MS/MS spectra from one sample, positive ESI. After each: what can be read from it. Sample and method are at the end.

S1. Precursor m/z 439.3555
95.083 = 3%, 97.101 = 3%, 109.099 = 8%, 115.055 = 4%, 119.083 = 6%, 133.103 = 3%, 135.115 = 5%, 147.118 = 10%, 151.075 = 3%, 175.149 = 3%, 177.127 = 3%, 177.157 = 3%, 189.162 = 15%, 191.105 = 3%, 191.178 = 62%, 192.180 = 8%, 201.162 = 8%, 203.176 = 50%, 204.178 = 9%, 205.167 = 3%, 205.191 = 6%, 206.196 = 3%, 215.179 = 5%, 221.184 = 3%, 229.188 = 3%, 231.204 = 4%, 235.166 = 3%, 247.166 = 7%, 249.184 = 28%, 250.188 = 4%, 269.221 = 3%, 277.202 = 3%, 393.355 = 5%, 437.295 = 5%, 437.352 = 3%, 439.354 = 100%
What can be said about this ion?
Composition C30H47O2+; not identified further. RT 568 s.

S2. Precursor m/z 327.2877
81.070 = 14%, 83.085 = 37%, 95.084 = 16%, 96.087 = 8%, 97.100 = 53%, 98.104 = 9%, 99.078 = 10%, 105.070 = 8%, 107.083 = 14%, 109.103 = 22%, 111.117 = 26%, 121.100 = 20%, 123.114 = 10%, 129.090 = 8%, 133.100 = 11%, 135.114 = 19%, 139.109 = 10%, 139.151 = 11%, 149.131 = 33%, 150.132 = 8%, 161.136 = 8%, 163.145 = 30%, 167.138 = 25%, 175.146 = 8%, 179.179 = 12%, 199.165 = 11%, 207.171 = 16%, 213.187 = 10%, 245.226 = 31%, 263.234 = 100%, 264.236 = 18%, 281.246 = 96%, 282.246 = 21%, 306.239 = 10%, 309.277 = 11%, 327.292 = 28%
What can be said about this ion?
Composition C20H39O3+; not identified further. RT 575 s.

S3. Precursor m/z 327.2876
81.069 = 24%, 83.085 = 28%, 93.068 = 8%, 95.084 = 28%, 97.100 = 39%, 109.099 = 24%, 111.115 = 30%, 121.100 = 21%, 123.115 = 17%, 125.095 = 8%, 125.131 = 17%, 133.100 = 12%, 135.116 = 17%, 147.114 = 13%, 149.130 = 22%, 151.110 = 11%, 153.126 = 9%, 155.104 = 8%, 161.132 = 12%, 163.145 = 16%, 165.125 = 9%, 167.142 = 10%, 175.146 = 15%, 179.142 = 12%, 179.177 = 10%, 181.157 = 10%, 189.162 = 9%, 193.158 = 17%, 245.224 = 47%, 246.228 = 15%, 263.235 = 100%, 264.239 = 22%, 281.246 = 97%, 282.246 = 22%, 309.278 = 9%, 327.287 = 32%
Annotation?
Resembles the [M+H]+ spectrum of FA 18:2 ethyl ester (m/z 309.2788); the precursor differs by +H2O. (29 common, 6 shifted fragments) That gives C20H39O3+. Probably water added: a hydrated form, or a less dehydrated ion of the same compound; the site is not known. Treat the relationship as a lead only. RT 577 s.

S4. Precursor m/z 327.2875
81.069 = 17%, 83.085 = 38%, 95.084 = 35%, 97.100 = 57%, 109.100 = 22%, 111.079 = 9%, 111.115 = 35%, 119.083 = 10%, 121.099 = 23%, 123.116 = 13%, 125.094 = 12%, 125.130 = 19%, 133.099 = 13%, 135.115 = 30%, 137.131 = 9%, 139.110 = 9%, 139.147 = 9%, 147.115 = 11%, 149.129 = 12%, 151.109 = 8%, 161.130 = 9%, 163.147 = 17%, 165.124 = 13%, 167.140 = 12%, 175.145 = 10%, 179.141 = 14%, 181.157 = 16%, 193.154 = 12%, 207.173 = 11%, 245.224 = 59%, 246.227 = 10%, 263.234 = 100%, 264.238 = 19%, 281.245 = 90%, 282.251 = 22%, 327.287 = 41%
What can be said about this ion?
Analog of FA 18:2 ethyl ester; mass difference +18.0106, +H2O. (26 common, 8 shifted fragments) That gives C20H39O3+. Likely change: water added: a hydrated form, or a less dehydrated ion of the same compound. Treat the relationship as a lead only. RT 578 s.

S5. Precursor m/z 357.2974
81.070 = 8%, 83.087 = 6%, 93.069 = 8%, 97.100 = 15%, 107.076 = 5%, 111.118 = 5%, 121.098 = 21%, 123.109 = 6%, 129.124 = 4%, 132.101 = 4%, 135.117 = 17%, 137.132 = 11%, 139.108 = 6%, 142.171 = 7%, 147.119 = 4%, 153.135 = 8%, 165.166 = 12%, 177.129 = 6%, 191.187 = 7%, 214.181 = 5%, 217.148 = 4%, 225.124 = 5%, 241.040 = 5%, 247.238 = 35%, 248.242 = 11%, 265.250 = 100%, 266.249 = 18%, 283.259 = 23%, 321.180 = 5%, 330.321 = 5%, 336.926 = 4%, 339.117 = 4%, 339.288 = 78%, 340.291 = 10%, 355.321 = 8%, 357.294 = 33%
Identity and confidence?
Likely formula C21H40O4 ([M+H]+, ion C21H41O4+). RT 581 s.

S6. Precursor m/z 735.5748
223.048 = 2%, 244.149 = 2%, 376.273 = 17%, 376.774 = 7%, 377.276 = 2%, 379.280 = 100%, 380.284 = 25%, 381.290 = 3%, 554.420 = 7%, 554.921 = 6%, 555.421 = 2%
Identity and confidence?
Composition C42H80NaO8+; not identified further. RT 581 s.

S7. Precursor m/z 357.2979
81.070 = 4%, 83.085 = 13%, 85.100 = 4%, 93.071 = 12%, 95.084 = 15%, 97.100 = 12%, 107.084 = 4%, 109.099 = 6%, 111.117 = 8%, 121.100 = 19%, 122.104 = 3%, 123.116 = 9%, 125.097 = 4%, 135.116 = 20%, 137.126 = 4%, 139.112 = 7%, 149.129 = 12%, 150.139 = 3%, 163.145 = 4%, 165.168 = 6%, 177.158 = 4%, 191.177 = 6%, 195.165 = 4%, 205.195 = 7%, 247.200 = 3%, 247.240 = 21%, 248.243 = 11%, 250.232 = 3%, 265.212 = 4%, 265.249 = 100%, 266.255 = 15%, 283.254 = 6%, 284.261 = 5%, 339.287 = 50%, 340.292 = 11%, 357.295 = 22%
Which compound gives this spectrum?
Level 3: C21H40O4 | [M+H]+ | MG 18:1 or isomer. RT 582 s.

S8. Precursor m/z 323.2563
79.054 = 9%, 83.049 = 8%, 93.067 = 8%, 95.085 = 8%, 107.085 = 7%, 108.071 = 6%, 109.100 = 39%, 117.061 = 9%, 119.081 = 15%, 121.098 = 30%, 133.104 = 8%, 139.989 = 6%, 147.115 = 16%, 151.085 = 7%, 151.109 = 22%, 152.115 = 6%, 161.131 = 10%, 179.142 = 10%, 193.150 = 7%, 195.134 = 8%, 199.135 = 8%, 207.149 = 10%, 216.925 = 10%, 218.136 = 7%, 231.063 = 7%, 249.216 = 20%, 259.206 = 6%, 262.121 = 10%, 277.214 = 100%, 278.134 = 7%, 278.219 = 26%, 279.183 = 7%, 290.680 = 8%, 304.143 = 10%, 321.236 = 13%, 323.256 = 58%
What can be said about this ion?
Composition C20H35O3+; not identified further. RT 586 s.

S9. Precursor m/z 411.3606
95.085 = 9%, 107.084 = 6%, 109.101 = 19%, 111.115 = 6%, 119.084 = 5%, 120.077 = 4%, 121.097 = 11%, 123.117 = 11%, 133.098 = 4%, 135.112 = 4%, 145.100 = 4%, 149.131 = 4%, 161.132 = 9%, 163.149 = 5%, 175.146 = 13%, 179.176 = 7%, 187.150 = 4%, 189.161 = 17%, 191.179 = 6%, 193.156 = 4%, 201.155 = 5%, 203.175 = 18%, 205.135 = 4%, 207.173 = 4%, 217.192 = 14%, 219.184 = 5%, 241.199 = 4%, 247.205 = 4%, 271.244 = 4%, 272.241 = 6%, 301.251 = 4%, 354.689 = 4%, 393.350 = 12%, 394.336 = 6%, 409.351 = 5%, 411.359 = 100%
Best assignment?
Composition C29H47O+; not identified further. RT 586 s.
Possible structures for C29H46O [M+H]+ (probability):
CC1CCC2(C)CCC3(C)C(=CCC4C5(C)CCC(=O)C(C)C5CCC43C)C2C1C 8%
CC1(C)CCC2=C(C1)C1CCC3C4(C)CCC(=O)C(C)(C)C4CCC3(C)C1(C)CC2 6%
C=C(C)C1CCC2(C)CCC3(C)C(CCC4C5(C)CC(=O)C(C)(C)C5CCC43C)C12 4%
none of these 82%

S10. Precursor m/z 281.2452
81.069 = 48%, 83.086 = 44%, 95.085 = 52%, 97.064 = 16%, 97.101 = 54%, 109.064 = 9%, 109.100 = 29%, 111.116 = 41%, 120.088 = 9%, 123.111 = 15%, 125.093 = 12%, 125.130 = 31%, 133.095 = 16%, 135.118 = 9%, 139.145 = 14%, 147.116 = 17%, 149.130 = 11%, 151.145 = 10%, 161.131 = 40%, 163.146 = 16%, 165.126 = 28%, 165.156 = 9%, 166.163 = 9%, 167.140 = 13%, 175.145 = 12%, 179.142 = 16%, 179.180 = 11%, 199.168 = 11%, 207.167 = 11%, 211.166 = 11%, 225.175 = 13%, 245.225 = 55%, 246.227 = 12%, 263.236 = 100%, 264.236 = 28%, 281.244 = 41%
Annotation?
Composition C18H33O2+; not identified further. Class: Fatty Acyls. RT 590 s.

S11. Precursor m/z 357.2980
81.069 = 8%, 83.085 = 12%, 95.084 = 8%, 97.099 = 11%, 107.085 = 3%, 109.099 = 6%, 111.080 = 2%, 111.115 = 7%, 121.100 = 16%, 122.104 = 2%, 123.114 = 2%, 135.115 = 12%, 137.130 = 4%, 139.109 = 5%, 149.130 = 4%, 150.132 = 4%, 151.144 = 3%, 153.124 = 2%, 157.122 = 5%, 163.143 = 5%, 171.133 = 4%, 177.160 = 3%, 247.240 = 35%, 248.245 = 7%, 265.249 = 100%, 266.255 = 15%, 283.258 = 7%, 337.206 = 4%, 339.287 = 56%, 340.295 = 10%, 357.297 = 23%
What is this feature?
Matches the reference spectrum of MG 18:1: C21H40O4, ion [M+H]+. RT 590 s.

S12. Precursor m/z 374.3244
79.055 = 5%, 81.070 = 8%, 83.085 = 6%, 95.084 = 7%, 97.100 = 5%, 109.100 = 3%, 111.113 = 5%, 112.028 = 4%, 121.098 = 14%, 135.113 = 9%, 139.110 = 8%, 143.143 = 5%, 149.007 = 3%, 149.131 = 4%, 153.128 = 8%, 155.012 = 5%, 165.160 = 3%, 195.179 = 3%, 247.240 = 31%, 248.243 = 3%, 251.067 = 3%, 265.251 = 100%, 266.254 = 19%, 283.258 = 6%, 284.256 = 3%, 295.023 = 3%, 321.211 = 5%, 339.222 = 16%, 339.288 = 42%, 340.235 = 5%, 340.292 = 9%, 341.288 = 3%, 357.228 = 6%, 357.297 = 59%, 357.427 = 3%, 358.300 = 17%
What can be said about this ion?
Lipid MG 18:1 (C21H40O4, [M+NH4]+); chains and positions are not fixed. RT 590 s.

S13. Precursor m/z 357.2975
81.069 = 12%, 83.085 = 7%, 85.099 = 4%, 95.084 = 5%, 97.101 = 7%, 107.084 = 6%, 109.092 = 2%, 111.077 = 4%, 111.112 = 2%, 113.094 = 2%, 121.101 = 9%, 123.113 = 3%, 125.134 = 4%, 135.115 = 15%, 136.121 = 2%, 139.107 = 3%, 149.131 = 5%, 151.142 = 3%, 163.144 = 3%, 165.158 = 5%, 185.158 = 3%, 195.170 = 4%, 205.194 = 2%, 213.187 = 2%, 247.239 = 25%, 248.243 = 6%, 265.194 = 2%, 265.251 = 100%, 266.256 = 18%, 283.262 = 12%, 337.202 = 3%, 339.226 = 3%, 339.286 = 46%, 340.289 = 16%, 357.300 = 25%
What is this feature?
Tentative: MG 18:1 (C21H40O4, [M+H]+). Double-bond position and branching are not determined. Co-elutes with S12, which gives this ion as a fragment: possibly formed in the source. RT 591 s.

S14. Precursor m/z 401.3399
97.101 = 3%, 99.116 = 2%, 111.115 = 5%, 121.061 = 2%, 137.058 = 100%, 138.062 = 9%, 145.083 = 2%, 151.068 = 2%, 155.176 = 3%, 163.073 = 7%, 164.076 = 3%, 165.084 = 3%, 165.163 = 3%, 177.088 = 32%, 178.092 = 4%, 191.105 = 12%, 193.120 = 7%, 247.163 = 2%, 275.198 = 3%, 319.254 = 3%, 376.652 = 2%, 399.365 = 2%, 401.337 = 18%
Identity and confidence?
Composition C27H45O2+; not identified further. RT 615 s.
Possible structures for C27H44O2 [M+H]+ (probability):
CC(=CCCC1(C)CCc2cc(O)cc(C)c2O1)CCCC(C)CCCC(C)C 30%
none of these 70%

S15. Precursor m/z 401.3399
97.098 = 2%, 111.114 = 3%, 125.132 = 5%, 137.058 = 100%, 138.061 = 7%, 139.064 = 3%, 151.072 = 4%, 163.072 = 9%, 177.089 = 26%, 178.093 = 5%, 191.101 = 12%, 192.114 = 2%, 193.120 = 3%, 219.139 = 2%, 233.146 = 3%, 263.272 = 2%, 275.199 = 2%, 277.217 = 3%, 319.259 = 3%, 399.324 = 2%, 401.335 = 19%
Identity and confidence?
Composition C27H45O2+; not identified further. RT 616 s.
Possible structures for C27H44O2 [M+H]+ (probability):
CC(=CCCC1(C)CCc2cc(O)cc(C)c2O1)CCCC(C)CCCC(C)C 30%
none of these 70%

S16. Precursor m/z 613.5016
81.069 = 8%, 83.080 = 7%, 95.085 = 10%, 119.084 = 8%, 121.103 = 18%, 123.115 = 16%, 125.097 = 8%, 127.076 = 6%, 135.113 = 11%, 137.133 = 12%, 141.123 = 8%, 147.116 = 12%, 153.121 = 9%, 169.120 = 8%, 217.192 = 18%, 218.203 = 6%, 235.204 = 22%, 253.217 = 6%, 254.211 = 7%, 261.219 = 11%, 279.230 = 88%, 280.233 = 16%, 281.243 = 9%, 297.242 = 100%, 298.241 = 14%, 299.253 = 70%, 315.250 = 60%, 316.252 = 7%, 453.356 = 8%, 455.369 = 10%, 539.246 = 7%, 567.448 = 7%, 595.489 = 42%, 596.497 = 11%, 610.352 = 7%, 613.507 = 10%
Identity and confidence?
Composition C36H69O7+; not identified further. RT 621 s.

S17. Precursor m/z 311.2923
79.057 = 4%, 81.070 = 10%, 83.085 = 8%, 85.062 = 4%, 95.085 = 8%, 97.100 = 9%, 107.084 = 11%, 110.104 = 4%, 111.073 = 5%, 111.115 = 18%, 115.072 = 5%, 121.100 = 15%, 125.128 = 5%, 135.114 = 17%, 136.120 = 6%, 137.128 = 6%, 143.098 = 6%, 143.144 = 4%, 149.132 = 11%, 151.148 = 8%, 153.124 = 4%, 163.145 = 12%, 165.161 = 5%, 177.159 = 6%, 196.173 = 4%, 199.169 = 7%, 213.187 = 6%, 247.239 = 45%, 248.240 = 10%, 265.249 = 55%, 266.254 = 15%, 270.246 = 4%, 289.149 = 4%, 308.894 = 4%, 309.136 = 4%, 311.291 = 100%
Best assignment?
Likely formula C20H38O2 ([M+H]+, ion C20H39O2+). RT 624 s.

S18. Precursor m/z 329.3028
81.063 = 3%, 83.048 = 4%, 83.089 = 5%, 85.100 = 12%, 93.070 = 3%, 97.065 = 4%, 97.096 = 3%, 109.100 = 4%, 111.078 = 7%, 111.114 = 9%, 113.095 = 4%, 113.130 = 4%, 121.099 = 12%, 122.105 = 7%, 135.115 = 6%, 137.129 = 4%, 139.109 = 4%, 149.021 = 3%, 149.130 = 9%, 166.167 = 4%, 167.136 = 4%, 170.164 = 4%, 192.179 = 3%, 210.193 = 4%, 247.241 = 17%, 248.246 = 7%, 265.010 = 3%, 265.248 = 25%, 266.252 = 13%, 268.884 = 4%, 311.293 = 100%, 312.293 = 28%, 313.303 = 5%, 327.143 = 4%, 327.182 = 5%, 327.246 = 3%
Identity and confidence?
Likely formula C20H40O3 ([M+H]+, ion C20H41O3+). Class: Fatty Acyls. RT 624 s.
Possible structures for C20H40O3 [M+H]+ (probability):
ethyl 12-hydroxyoctadecanoate, CCCCCCC(O)CCCCCCCCCCC(=O)OCC 9%
ethyl 10-hydroxyoctadecanoate, CCCCCCCCC(O)CCCCCCCCC(=O)OCC 7%
ethyl 9-hydroxyoctadecanoate, CCCCCCCCCC(O)CCCCCCCC(=O)OCC 6%
none of these 78%

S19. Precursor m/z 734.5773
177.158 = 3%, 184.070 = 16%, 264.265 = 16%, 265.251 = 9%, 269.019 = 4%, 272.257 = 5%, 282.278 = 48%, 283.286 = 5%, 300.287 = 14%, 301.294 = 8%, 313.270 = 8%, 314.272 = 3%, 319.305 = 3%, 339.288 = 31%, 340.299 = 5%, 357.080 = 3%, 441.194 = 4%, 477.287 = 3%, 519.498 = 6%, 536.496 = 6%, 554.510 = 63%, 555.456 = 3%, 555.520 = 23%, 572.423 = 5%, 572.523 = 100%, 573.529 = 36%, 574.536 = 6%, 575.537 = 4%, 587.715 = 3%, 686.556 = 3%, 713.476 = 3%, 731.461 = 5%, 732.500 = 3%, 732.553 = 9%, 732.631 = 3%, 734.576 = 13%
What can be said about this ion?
Likely formula C40H79NO10 ([M+H]+, ion C40H80NO10+). RT 708 s.

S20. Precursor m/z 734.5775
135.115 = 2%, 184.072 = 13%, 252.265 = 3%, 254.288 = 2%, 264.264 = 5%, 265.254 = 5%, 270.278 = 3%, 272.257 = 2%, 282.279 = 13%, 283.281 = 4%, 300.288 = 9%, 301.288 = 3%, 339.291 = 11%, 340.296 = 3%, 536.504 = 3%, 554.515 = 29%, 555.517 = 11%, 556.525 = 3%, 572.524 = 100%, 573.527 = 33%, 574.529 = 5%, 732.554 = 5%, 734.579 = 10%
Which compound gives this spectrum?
Likely formula C40H79NO10 ([M+H]+, ion C40H80NO10+). Class: Sphingolipids. RT 709 s.

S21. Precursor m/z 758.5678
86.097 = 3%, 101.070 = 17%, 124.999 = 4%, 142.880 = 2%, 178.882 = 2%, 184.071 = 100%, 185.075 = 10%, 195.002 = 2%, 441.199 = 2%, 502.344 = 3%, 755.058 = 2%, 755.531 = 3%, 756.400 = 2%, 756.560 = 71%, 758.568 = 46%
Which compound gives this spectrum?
phosphatidylcholine; PC 34:2; C42H80NO8P; [M+H]+. Only the total of carbons and double bonds is known. RT 710 s.

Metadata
Source: Mus musculus
Instrument: maXis
Preparation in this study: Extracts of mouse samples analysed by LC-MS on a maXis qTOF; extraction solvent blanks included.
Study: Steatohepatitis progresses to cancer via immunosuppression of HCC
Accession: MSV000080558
